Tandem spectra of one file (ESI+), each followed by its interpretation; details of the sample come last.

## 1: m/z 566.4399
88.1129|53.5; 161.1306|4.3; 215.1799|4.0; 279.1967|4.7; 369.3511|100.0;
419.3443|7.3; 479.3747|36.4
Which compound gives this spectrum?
The ion is C33H60NO6+. Class: Steroids and steroid derivatives. (p = 0.91). Observed at 244 s.
Peak assignments: m/z 479.3747 C29H51O5+ (loss of C4H9NO); m/z 369.3511 C27H45+; m/z 279.1967 C17H27O3+; m/z 215.1799 C16H23+

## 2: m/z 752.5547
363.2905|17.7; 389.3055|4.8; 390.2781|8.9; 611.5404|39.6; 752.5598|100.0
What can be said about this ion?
Likely formula C43H78NO7P ([M+H]+, ion C43H79NO7P+). (p = 0.94). Observed at 420 s.
Peak assignments: m/z 752.5598 precursor; m/z 611.5404 C41H71O3+; m/z 389.3055 C25H41O3+; m/z 363.2905 C23H39O3+

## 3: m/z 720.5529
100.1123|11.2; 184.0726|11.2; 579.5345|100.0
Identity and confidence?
The ion is C39H79NO8P+. Class: Glycerophospholipids. (p = 1.00). Observed at 456 s.
Peak assignments: m/z 579.5345 C37H71O4+; m/z 184.0726 C5H15NO4P+; m/z 100.1123 C6H14N+

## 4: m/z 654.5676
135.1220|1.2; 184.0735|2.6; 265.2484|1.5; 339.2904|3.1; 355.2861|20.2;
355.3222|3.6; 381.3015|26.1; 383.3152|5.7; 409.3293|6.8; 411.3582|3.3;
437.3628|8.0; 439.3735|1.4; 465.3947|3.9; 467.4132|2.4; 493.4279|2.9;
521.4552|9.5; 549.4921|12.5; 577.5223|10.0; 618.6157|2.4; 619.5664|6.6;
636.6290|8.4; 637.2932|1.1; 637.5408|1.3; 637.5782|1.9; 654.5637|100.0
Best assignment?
The ion is C39H76NO6+. Class: Glycerolipids. (p = 0.99). Observed at 499 s.
Peak assignments: m/z 654.5637 precursor; m/z 637.5408 C39H73O6+ (loss of NH3); m/z 577.5223 C37H69O4+ (loss of C2H7NO2); m/z 521.4552 C33H61O4+; m/z 493.4279 C31H57O4+; m/z 465.3947 C29H53O4+; m/z 437.3628 C27H49O4+; m/z 409.3293 C25H45O4+; m/z 383.3152 C23H43O4+; m/z 381.3015 C23H41O4+; m/z 355.3222 C22H43O3+; m/z 355.2861 C21H39O4+; m/z 339.2904 C21H39O3+

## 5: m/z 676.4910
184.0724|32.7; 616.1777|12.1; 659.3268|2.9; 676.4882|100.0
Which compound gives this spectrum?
[M+H]+ of PC 28:1, C36H70NO8P (rule-based lipid annotation). Observed at 280 s.
Peak assignments: m/z 676.4882 precursor; m/z 184.0724 C5H15NO4P+

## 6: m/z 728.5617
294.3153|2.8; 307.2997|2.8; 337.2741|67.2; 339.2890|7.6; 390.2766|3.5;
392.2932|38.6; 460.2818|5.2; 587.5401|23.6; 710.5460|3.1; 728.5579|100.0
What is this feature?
Lipid PE O-36:3 (C41H78NO7P, [M+H]+); chains and positions are not fixed. (p = 0.97). Observed at 435 s.
Peak assignments: m/z 728.5579 precursor; m/z 710.5460 C41H77NO6P+ (loss of H2O); m/z 587.5401 C39H71O3+; m/z 460.2818 C23H43NO6P+; m/z 339.2890 C21H39O3+; m/z 337.2741 C21H37O3+; m/z 307.2997 C21H39O+; m/z 294.3153 C20H40N+

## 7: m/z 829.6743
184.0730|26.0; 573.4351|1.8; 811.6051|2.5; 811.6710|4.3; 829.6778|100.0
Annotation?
Likely formula C47H93N2O7P ([M+H]+, ion C47H94N2O7P+). (p = 0.90). Observed at 413 s.
Peak assignments: m/z 829.6778 precursor; m/z 811.6710 C47H92N2O6P+ (loss of H2O); m/z 573.4351 C31H62N2O5P+; m/z 184.0730 C5H15NO4P+

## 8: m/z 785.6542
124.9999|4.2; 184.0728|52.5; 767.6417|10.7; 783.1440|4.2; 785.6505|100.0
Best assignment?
[M+H]+ of SM 40:2;O2, C45H89N2O6P (rule-based lipid annotation). Sum composition; the individual chains are not resolved. Observed at 435 s.
Peak assignments: m/z 785.6505 precursor; m/z 767.6417 C45H88N2O5P+ (loss of H2O); m/z 184.0728 C5H15NO4P+; m/z 124.9999 C2H6O4P+

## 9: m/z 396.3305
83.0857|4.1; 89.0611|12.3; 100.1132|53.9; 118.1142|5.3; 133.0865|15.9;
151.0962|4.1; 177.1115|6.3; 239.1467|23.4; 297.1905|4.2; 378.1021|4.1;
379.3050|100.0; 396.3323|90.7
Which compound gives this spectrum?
The ion is C20H46NO6+. (p = 0.99). Observed at 70 s.
Peak assignments: m/z 396.3323 precursor; m/z 379.3050 C20H43O6+ (loss of NH3); m/z 177.1115 C8H17O4+; m/z 151.0962 C6H15O4+; m/z 133.0865 C6H13O3+; m/z 83.0857 C6H11+

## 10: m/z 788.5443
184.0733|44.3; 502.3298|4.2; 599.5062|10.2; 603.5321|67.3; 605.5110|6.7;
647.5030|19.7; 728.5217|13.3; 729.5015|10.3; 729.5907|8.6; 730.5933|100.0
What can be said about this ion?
[M+H]+ of PS 36:2, C42H78NO10P (rule-based lipid annotation). Sum composition; the individual chains are not resolved. Observed at 359 s.
Peak assignments: m/z 729.5015 C40H74O9P+ (loss of C2H5NO); m/z 728.5217 C40H75NO8P+ (loss of C2H4O2); m/z 647.5030 C36H72O7P+; m/z 605.5110 C38H69O5+; m/z 603.5321 C39H71O4+; m/z 599.5062 C39H67O4+; m/z 502.3298 C26H49NO6P+

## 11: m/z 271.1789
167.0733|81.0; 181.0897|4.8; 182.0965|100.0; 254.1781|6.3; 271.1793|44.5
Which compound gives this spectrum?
[M+H]+, C17H22N2O, c1ccc(C(C)(OCCN(C)C)c2ccccn2)cc1, Doxylamine [level 2] No standard was run, so an isomer is possible. Observed at 31 s.
Peak assignments: m/z 271.1793 precursor; m/z 182.0965 C13H12N+ from *C(C)(c1ccccc1)c1ccccn1; m/z 167.0733 C12H9N+•

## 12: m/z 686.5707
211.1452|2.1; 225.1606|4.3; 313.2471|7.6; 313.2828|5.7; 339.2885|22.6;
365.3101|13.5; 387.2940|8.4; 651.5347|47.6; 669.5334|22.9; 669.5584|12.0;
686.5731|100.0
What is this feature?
The ion is C43H76NO5+. Class: Glycerolipids. (p = 1.00). Observed at 461 s.
Peak assignments: m/z 686.5731 precursor; m/z 651.5347 C43H71O4+ (loss of H2O + NH3); m/z 365.3101 C26H39N+•; m/z 339.2885 C21H39O3+

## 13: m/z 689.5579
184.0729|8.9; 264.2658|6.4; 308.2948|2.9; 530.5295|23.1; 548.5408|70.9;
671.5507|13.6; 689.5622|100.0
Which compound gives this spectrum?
The ion is C38H78N2O6P+. (p = 0.98). Observed at 394 s.
Peak assignments: m/z 689.5622 precursor; m/z 671.5507 C38H76N2O5P+ (loss of H2O); m/z 548.5408 C36H70NO2+; m/z 530.5295 C36H68NO+; m/z 308.2948 C20H38NO+; m/z 184.0729 C5H15NO4P+

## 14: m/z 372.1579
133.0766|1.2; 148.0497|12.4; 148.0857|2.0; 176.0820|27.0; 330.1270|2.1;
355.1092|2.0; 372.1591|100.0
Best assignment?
C19H22ClN5O, seen as [M+H]+. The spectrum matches Trazodone, O=c1n(CCCN2CCN(c3cccc(Cl)c3)CC2)nc2ccccn12 (MSI level 2). No standard was run, so an isomer is possible. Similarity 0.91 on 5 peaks. Observed at 33 s.
Peak assignments: m/z 372.1591 precursor; m/z 176.0820 C9H10N3O+ from *CCCn1nc2ccccn2c1=O; m/z 148.0497 C7H6N3O+ from *Cn1nc2ccccn2c1=O; m/z 133.0766 C8H9N2+

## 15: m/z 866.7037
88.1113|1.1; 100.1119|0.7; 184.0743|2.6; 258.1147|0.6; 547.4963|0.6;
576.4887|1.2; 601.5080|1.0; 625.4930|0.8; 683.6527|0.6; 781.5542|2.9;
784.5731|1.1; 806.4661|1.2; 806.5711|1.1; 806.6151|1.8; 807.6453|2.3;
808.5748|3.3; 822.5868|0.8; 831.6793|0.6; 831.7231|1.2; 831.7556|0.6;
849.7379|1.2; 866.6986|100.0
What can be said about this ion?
Level 4: C51H97NO7P+. Observed at 543 s.
Peak assignments: m/z 866.6986 precursor; m/z 807.6453 C48H90NO6P+•; m/z 806.6151 C48H87O7P+•; m/z 625.4930 C37H70O5P+; m/z 184.0743 C5H15NO4P+; m/z 100.1119 C6H14N+; m/z 88.1113 C5H14N+

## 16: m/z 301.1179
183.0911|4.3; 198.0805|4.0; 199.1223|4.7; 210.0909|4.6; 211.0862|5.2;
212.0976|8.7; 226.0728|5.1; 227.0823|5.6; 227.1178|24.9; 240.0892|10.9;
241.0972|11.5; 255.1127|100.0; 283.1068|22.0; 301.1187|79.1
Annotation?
The ion is C16H17N2O4+. (p = 1.00). Observed at 21 s.
Peak assignments: m/z 301.1187 precursor; m/z 283.1068 C16H15N2O3+ (loss of H2O); m/z 255.1127 C15H15N2O2+ (loss of CH2O2); m/z 241.0972 C14H13N2O2+ (loss of C2H4O2); m/z 240.0892 C14H12N2O2+•; m/z 227.1178 C14H15N2O+ (loss of C2H2O3); m/z 227.0823 C13H11N2O2+ (loss of C3H6O2); m/z 211.0862 C13H11N2O+ (loss of C3H6O3); m/z 210.0909 C14H12NO+ (loss of C2H5NO3); m/z 199.1223 C13H15N2+; m/z 183.0911 C12H11N2+

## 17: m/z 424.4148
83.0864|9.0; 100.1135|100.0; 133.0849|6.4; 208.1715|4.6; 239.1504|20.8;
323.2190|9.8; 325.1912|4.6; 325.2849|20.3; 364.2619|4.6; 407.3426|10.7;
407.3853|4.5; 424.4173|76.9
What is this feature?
Unassigned. Observed at 239 s.

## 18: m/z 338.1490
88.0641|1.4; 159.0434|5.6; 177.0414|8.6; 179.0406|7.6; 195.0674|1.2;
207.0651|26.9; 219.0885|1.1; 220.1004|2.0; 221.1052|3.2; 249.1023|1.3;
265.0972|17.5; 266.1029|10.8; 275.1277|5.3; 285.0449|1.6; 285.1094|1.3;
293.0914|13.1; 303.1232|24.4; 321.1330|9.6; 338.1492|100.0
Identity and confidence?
Zolpidem carboxylic acid, Cc1ccc2nc(-c3ccc(C(=O)O)cc3)c(CC(=O)N(C)C)n2c1 or a close isomer (C19H19N3O3, [M+H]+). Class: Azoles. (p = 0.91). Observed at 21 s.
Peak assignments: m/z 338.1492 precursor; m/z 293.0914 C17H13N2O3+ (loss of C2H7N); m/z 275.1277 C14H17N3O3+•; m/z 265.0972 C16H13N2O2+ (loss of C3H7NO); m/z 249.1023 C16H13N2O+ (loss of C3H7NO2); m/z 221.1052 C12H15NO3+•; m/z 207.0651 C9H9N3O3+•; m/z 177.0414 C9H7NO3+•; m/z 159.0434 C10H7O2+
Possible structures for C19H19N3O3 [M+H]+ (probability): Zolpidem carboxylic acid, Cc1ccc2nc(-c3ccc(C(=O)O)cc3)c(CC(=O)N(C)C)n2c1, p=0.33; Cc1ccc(-c2nc3ccc(C(=O)O)cn3c2CC(=O)N(C)C)cc1, p=0.14; not listed, p=0.53

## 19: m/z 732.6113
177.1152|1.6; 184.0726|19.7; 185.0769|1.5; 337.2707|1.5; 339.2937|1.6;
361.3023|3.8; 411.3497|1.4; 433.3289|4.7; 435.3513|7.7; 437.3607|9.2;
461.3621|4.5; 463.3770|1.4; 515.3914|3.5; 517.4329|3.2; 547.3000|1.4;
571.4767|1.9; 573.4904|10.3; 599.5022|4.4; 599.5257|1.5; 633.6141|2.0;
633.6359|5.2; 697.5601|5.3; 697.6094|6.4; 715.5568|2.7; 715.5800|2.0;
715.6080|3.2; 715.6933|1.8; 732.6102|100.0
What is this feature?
Formula only (level 4): ion C45H82NO6+; adduct uncertain. Observed at 520 s.
Peak assignments: m/z 732.6102 precursor; m/z 715.6080 C45H81NO5+•; m/z 633.6141 C42H81O3+ (loss of C3HNO3); m/z 599.5257 C36H71O6+; m/z 599.5022 C39H67O4+; m/z 573.4904 C37H65O4+; m/z 463.3770 C29H51O4+; m/z 461.3621 C29H49O4+; m/z 437.3607 C27H49O4+; m/z 433.3289 C27H45O4+; m/z 184.0726 C9H12O4+•

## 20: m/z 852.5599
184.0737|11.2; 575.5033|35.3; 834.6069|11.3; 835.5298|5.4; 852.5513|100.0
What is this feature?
The ion is best explained as C43H83NO13P+. Observed at 316 s.
Peak assignments: m/z 852.5513 precursor; m/z 835.5298 C43H80O13P+ (loss of NH3); m/z 575.5033 C37H67O4+; m/z 184.0737 C5H15NO4P+

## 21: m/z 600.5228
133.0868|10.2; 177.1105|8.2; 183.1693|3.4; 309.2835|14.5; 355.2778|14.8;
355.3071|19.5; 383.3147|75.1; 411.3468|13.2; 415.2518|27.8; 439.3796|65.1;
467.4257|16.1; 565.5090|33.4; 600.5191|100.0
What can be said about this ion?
The ion is C35H70NO6+. Class: Glycerolipids. (p = 1.00). Observed at 462 s.
Peak assignments: m/z 600.5191 precursor; m/z 467.4257 C33H55O+; m/z 439.3796 C27H51O4+; m/z 411.3468 C25H47O4+; m/z 383.3147 C23H43O4+

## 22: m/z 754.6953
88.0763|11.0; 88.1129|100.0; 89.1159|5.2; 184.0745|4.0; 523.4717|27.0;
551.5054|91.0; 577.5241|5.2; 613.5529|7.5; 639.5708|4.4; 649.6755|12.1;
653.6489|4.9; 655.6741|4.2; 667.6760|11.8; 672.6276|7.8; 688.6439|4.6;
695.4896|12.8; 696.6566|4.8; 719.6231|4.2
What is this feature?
The ion is C46H92NO6+. (p = 0.99). Observed at 546 s.
Peak assignments: m/z 688.6439 C41H86NO6+ (loss of C5H6); m/z 672.6276 C44H82NO3+ (loss of C2H10O3); m/z 551.5054 C35H67O4+; m/z 523.4717 C33H63O4+

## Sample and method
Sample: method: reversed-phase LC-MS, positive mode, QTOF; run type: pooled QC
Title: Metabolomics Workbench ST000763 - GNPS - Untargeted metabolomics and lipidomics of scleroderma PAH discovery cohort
